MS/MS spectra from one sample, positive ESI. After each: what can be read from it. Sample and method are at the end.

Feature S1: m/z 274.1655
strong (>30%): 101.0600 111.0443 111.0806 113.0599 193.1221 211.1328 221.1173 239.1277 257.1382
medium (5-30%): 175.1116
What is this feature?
The ion is C13H24NO5+. RT 247 s.
Fragment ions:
  257.1382 C13H21O5+ (loss of NH3)
  239.1277 C13H19O4+ (loss of H2O + NH3)
  221.1173 C13H17O3+ (loss of 2 H2O + NH3)
  211.1328 C12H19O3+ (loss of CH5NO2)
  193.1221 C12H17O2+ (loss of CH7NO3)
  175.1116 C12H15O+ (loss of CH9NO4)
  113.0599 C6H9O2+
  111.0806 C7H11O+
  111.0443 C6H7O2+
  101.0600 C5H9O2+

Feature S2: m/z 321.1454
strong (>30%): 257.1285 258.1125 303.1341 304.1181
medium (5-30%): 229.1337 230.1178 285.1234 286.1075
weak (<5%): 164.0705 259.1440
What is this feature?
The ion is C16H21N2O5+. RT 246 s.
Fragment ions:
  304.1181 C16H18NO5+ (loss of NH3)
  303.1341 C16H19N2O4+ (loss of H2O)
  286.1075 C16H16NO4+ (loss of H2O + NH3)
  285.1234 C16H17N2O3+ (loss of 2 H2O)
  259.1440 C15H19N2O2+ (loss of CH2O3)
  258.1125 C15H16NO3+ (loss of CH5NO2)
  257.1285 C15H17N2O2+ (loss of CH2O2 + H2O)
  230.1178 C14H16NO2+ (loss of C2H5NO3)
  229.1337 C14H17N2O+ (loss of C2H4O4)
  164.0705 C9H10NO2+

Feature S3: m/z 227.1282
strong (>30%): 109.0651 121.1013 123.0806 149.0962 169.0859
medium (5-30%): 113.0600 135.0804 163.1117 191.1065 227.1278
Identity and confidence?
The ion is C12H19O4+. RT 247 s.
Fragment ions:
  227.1278 precursor
  191.1065 C12H15O2+ (loss of 2 H2O)
  169.0859 C9H13O3+ (loss of C3H6O)
  163.1117 C11H15O+ (loss of CH2O2 + H2O)
  149.0962 C10H13O+ (loss of C2H6O3)
  135.0804 C9H11O+ (loss of C3H8O3)
  121.1013 C9H13+
  113.0600 C6H9O2+
  109.0651 C7H9O+

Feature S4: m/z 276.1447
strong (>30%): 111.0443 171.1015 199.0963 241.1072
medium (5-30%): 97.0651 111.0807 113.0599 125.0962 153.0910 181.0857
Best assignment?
The ion is C12H22NO6+. RT 255 s.
Fragment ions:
  241.1072 C12H17O5+ (loss of H2O + NH3)
  199.0963 C10H15O4+ (loss of C2H7NO2)
  181.0857 C10H13O3+ (loss of C2H9NO3)
  171.1015 C9H15O3+
  153.0910 C9H13O2+
  125.0962 C8H13O+
  113.0599 C6H9O2+
  111.0807 C7H11O+
  111.0443 C6H7O2+
  97.0651 C6H9O+

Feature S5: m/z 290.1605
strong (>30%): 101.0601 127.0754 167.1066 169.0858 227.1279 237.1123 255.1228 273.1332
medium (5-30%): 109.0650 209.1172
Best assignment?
The ion is C13H24NO6+. RT 228 s.
Fragment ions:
  273.1332 C13H21O6+ (loss of NH3)
  255.1228 C13H19O5+ (loss of H2O + NH3)
  237.1123 C13H17O4+ (loss of 2 H2O + NH3)
  227.1279 C12H19O4+ (loss of CH5NO2)
  209.1172 C12H17O3+ (loss of CH7NO3)
  169.0858 C9H13O3+
  167.1066 C10H15O2+
  127.0754 C7H11O2+
  109.0650 C7H9O+
  101.0601 C5H9O2+

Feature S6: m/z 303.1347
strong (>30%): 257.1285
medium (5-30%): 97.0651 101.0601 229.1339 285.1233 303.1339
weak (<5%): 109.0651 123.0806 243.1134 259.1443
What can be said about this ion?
The ion is C16H19N2O4+. RT 248 s.
Fragment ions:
  303.1339 precursor
  285.1233 C16H17N2O3+ (loss of H2O)
  257.1285 C15H17N2O2+ (loss of CH2O2)
  229.1339 C14H17N2O+ (loss of C2H2O3)
  101.0601 C5H9O2+
  97.0651 C6H9O+

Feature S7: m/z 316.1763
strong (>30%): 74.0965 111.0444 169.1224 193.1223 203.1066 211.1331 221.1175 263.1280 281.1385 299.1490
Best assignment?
The ion is C15H26NO6+. RT 243 s.
Fragment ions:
  299.1490 C15H23O6+ (loss of NH3)
  281.1385 C15H21O5+ (loss of H2O + NH3)
  263.1280 C15H19O4+ (loss of 2 H2O + NH3)
  221.1175 C13H17O3+ (loss of C2H9NO3)
  211.1331 C12H19O3+
  203.1066 C13H15O2+
  193.1223 C12H17O2+
  169.1224 C10H17O2+
  111.0444 C6H7O2+

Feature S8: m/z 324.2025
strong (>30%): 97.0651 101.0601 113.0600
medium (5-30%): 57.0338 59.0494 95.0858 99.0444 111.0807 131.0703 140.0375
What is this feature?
C14H30NO7+; most likely C14H26O7 as [M+NH4]+. No structure assigned. RT 234 s.
Fragment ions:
  131.0703 C6H11O3+
  113.0600 C6H9O2+
  111.0807 C7H11O+
  101.0601 C5H9O2+
  99.0444 C5H7O2+
  97.0651 C6H9O+
  95.0858 C7H11+
  59.0494 C3H7O+
  57.0338 C3H5O+

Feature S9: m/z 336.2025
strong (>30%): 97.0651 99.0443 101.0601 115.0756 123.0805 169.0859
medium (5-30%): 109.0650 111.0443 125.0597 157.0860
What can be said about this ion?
The ion is C15H30NO7+. RT 234 s.
Fragment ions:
  169.0859 C9H13O3+
  157.0860 C8H13O3+
  125.0597 C7H9O2+
  115.0756 C6H11O2+
  111.0443 C6H7O2+
  109.0650 C7H9O+
  101.0601 C5H9O2+
  99.0443 C5H7O2+
  97.0651 C6H9O+

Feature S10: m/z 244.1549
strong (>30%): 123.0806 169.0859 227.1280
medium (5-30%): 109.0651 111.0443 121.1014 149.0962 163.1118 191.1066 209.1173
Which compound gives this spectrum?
The ion is C12H22NO4+. RT 248 s.
Fragment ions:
  227.1280 C12H19O4+ (loss of NH3)
  209.1173 C12H17O3+ (loss of H2O + NH3)
  191.1066 C12H15O2+ (loss of 2 H2O + NH3)
  169.0859 C9H13O3+ (loss of C3H9NO)
  163.1118 C11H15O+ (loss of CH7NO3)
  149.0962 C10H13O+ (loss of C2H9NO3)
  121.1014 C9H13+
  111.0443 C6H7O2+
  109.0651 C7H9O+

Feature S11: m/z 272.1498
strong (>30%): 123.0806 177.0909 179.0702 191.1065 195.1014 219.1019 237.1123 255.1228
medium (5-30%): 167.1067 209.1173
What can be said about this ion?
The ion is C13H22NO5+. RT 230 s.
Fragment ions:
  255.1228 C13H19O5+ (loss of NH3)
  237.1123 C13H17O4+ (loss of H2O + NH3)
  219.1019 C13H15O3+ (loss of 2 H2O + NH3)
  209.1173 C12H17O3+ (loss of CH5NO2)
  195.1014 C11H15O3+ (loss of C2H7NO2)
  191.1065 C12H15O2+ (loss of CH7NO3)
  179.0702 C10H11O3+ (loss of C3H11NO2)
  177.0909 C11H13O2+ (loss of C2H9NO3)
  167.1067 C10H15O2+

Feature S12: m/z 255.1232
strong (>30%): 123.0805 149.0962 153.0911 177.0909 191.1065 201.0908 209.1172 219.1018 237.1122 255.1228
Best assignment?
C13H19O5+; most likely C13H18O5 as [M+H]+. No structure assigned. RT 236 s.
Fragment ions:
  255.1228 precursor
  237.1122 C13H17O4+ (loss of H2O)
  219.1018 C13H15O3+ (loss of 2 H2O)
  209.1172 C12H17O3+ (loss of CH2O2)
  201.0908 C13H13O2+ (loss of 3 H2O)
  191.1065 C12H15O2+ (loss of CH2O2 + H2O)
  177.0909 C11H13O2+ (loss of C2H6O3)
  153.0911 C9H13O2+
  149.0962 C10H13O+

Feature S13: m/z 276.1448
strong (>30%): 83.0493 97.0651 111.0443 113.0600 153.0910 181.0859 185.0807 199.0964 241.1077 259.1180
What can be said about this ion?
C12H22NO6+; most likely C12H18O6 as [M+NH4]+. No structure assigned. RT 241 s.
Fragment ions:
  259.1180 C12H19O6+ (loss of NH3)
  241.1077 C12H17O5+ (loss of H2O + NH3)
  199.0964 C10H15O4+ (loss of C2H7NO2)
  185.0807 C9H13O4+ (loss of C3H9NO2)
  181.0859 C10H13O3+ (loss of C2H9NO3)
  153.0910 C9H13O2+
  113.0600 C6H9O2+
  111.0443 C6H7O2+
  97.0651 C6H9O+
  83.0493 C5H7O+

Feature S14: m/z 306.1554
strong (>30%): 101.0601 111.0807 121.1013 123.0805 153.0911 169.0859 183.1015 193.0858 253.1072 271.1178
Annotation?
C13H24NO7+; most likely C13H20O7 as [M+NH4]+. No structure assigned. RT 227 s.
Fragment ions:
  271.1178 C13H19O6+ (loss of H2O + NH3)
  253.1072 C13H17O5+ (loss of 2 H2O + NH3)
  193.0858 C11H13O3+
  183.1015 C10H15O3+
  169.0859 C9H13O3+
  153.0911 C9H13O2+
  121.1013 C9H13+
  111.0807 C7H11O+
  101.0601 C5H9O2+

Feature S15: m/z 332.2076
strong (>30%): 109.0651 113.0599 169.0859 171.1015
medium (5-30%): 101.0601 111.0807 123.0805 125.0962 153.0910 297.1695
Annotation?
C16H30NO6+; most likely C16H26O6 as [M+NH4]+. No structure assigned. RT 245 s.
Fragment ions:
  297.1695 C16H25O5+ (loss of H2O + NH3)
  171.1015 C9H15O3+
  169.0859 C9H13O3+
  153.0910 C9H13O2+
  125.0962 C8H13O+
  113.0599 C6H9O2+
  111.0807 C7H11O+
  109.0651 C7H9O+
  101.0601 C5H9O2+

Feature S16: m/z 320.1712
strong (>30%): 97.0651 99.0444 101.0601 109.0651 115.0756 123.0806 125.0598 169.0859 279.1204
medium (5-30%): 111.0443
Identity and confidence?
C14H26NO7+; most likely C14H22O7 as [M+NH4]+. No structure assigned. RT 248 s.
Fragment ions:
  169.0859 C9H13O3+
  125.0598 C7H9O2+
  115.0756 C6H11O2+
  111.0443 C6H7O2+
  109.0651 C7H9O+
  101.0601 C5H9O2+
  99.0444 C5H7O2+
  97.0651 C6H9O+

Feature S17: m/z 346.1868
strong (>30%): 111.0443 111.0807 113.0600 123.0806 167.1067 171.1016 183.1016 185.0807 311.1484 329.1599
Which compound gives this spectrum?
The ion is C16H28NO7+. RT 246 s.
Fragment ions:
  329.1599 C16H25O7+ (loss of NH3)
  311.1484 C16H23O6+ (loss of H2O + NH3)
  185.0807 C9H13O4+
  183.1016 C10H15O3+
  171.1016 C9H15O3+
  167.1067 C10H15O2+
  113.0600 C6H9O2+
  111.0807 C7H11O+
  111.0443 C6H7O2+

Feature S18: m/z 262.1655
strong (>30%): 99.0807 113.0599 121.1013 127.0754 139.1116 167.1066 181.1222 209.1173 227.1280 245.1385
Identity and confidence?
C12H24NO5+; most likely C12H20O5 as [M+NH4]+. No structure assigned. RT 251 s.
Fragment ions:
  245.1385 C12H21O5+ (loss of NH3)
  227.1280 C12H19O4+ (loss of H2O + NH3)
  209.1173 C12H17O3+ (loss of 2 H2O + NH3)
  181.1222 C11H17O2+ (loss of CH7NO3)
  167.1066 C10H15O2+ (loss of C2H9NO3)
  139.1116 C9H15O+
  127.0754 C7H11O2+
  121.1013 C9H13+
  113.0599 C6H9O2+
  99.0807 C6H11O+

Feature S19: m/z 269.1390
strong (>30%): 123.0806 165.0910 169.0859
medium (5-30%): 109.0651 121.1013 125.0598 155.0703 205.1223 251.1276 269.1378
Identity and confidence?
The ion is C14H21O5+. RT 245 s.
Fragment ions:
  269.1378 precursor
  251.1276 C14H19O4+ (loss of H2O)
  205.1223 C13H17O2+ (loss of CH2O2 + H2O)
  169.0859 C9H13O3+
  165.0910 C10H13O2+
  155.0703 C8H11O3+
  125.0598 C7H9O2+
  121.1013 C9H13+
  109.0651 C7H9O+

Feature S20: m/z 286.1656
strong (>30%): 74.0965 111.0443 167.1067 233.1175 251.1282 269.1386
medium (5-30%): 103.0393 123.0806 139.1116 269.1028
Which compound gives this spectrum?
The ion is C14H24NO5+. RT 232 s.
Fragment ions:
  269.1386 C14H21O5+ (loss of NH3)
  251.1282 C14H19O4+ (loss of H2O + NH3)
  233.1175 C14H17O3+ (loss of 2 H2O + NH3)
  167.1067 C10H15O2+
  139.1116 C9H15O+
  111.0443 C6H7O2+
  103.0393 C4H7O3+

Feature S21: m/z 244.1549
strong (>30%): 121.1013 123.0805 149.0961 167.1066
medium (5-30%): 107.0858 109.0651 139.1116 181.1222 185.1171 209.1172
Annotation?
The ion is C12H22NO4+. RT 254 s.
Fragment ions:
  209.1172 C12H17O3+ (loss of H2O + NH3)
  185.1171 C10H17O3+ (loss of C2H5NO)
  181.1222 C11H17O2+ (loss of CH5NO2)
  167.1066 C10H15O2+ (loss of C2H7NO2)
  149.0961 C10H13O+ (loss of C2H9NO3)
  139.1116 C9H15O+
  121.1013 C9H13+
  109.0651 C7H9O+
  107.0858 C8H11+

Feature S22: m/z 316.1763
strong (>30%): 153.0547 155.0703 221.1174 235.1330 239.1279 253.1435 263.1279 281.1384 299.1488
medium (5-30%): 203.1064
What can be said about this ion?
The ion is C15H26NO6+. RT 251 s.
Fragment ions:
  299.1488 C15H23O6+ (loss of NH3)
  281.1384 C15H21O5+ (loss of H2O + NH3)
  263.1279 C15H19O4+ (loss of 2 H2O + NH3)
  253.1435 C14H21O4+ (loss of CH5NO2)
  239.1279 C13H19O4+ (loss of C2H7NO2)
  235.1330 C14H19O3+ (loss of CH7NO3)
  221.1174 C13H17O3+ (loss of C2H9NO3)
  203.1064 C13H15O2+
  155.0703 C8H11O3+
  153.0547 C8H9O3+

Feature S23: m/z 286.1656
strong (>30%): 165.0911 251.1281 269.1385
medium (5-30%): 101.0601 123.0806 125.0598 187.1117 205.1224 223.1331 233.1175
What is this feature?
The ion is C14H24NO5+. RT 244 s.
Fragment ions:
  269.1385 C14H21O5+ (loss of NH3)
  251.1281 C14H19O4+ (loss of H2O + NH3)
  233.1175 C14H17O3+ (loss of 2 H2O + NH3)
  223.1331 C13H19O3+ (loss of CH5NO2)
  205.1224 C13H17O2+ (loss of CH7NO3)
  187.1117 C13H15O+ (loss of CH9NO4)
  165.0911 C10H13O2+
  125.0598 C7H9O2+
  101.0601 C5H9O2+

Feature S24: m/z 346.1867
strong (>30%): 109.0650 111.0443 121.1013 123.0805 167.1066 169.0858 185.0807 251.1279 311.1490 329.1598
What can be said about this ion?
The ion is C16H28NO7+. RT 252 s.
Fragment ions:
  329.1598 C16H25O7+ (loss of NH3)
  311.1490 C16H23O6+ (loss of H2O + NH3)
  251.1279 C14H19O4+ (loss of C2H9NO3)
  185.0807 C9H13O4+
  169.0858 C9H13O3+
  167.1066 C10H15O2+
  121.1013 C9H13+
  111.0443 C6H7O2+
  109.0650 C7H9O+

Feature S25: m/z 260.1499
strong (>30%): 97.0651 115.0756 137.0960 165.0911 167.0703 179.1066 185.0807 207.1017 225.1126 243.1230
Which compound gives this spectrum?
The ion is C12H22NO5+. RT 242 s.
Fragment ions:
  243.1230 C12H19O5+ (loss of NH3)
  225.1126 C12H17O4+ (loss of H2O + NH3)
  207.1017 C12H15O3+ (loss of 2 H2O + NH3)
  185.0807 C9H13O4+ (loss of C3H9NO)
  179.1066 C11H15O2+ (loss of CH7NO3)
  167.0703 C9H11O3+ (loss of C3H11NO2)
  165.0911 C10H13O2+ (loss of C2H9NO3)
  137.0960 C9H13O+
  115.0756 C6H11O2+
  97.0651 C6H9O+

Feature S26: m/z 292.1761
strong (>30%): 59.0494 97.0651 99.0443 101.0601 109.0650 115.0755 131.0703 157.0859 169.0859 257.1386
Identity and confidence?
C13H26NO6+; most likely C13H22O6 as [M+NH4]+. No structure assigned. RT 235 s.
Fragment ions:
  257.1386 C13H21O5+ (loss of H2O + NH3)
  157.0859 C8H13O3+
  131.0703 C6H11O3+
  115.0755 C6H11O2+
  109.0650 C7H9O+
  101.0601 C5H9O2+
  99.0443 C5H7O2+
  97.0651 C6H9O+
  59.0494 C3H7O+

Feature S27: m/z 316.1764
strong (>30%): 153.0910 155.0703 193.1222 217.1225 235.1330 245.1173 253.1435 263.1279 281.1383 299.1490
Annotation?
The ion is C15H26NO6+. RT 234 s.
Fragment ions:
  299.1490 C15H23O6+ (loss of NH3)
  281.1383 C15H21O5+ (loss of H2O + NH3)
  263.1279 C15H19O4+ (loss of 2 H2O + NH3)
  253.1435 C14H21O4+ (loss of CH5NO2)
  245.1173 C15H17O3+ (loss of H9NO3)
  235.1330 C14H19O3+ (loss of CH7NO3)
  217.1225 C14H17O2+ (loss of CH9NO4)
  193.1222 C12H17O2+
  155.0703 C8H11O3+
  153.0910 C9H13O2+

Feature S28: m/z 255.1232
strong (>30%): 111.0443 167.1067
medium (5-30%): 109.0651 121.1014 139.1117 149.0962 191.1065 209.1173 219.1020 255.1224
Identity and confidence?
The ion is C13H19O5+. RT 242 s.
Fragment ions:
  255.1224 precursor
  219.1020 C13H15O3+ (loss of 2 H2O)
  209.1173 C12H17O3+ (loss of CH2O2)
  191.1065 C12H15O2+ (loss of CH2O2 + H2O)
  167.1067 C10H15O2+ (loss of C3H4O3)
  149.0962 C10H13O+
  139.1117 C9H15O+
  121.1014 C9H13+
  111.0443 C6H7O2+
  109.0651 C7H9O+

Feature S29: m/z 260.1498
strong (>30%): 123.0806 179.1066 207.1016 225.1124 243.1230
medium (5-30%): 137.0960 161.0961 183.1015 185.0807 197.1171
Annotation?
C12H22NO5+; most likely C12H18O5 as [M+NH4]+. No structure assigned. RT 229 s.
Fragment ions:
  243.1230 C12H19O5+ (loss of NH3)
  225.1124 C12H17O4+ (loss of H2O + NH3)
  207.1016 C12H15O3+ (loss of 2 H2O + NH3)
  197.1171 C11H17O3+ (loss of CH5NO2)
  185.0807 C9H13O4+ (loss of C3H9NO)
  183.1015 C10H15O3+ (loss of C2H7NO2)
  179.1066 C11H15O2+ (loss of CH7NO3)
  161.0961 C11H13O+ (loss of CH9NO4)
  137.0960 C9H13O+

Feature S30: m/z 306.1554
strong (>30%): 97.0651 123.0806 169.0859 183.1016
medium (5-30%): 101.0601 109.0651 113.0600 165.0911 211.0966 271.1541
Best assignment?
C13H24NO7+; most likely C13H20O7 as [M+NH4]+. No structure assigned. RT 233 s.
Fragment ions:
  211.0966 C11H15O4+ (loss of C2H9NO3)
  183.1016 C10H15O3+
  169.0859 C9H13O3+
  165.0911 C10H13O2+
  113.0600 C6H9O2+
  109.0651 C7H9O+
  101.0601 C5H9O2+
  97.0651 C6H9O+

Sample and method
Source given for the study: Cyanobacteria
Acquired on: Q Exactive
Study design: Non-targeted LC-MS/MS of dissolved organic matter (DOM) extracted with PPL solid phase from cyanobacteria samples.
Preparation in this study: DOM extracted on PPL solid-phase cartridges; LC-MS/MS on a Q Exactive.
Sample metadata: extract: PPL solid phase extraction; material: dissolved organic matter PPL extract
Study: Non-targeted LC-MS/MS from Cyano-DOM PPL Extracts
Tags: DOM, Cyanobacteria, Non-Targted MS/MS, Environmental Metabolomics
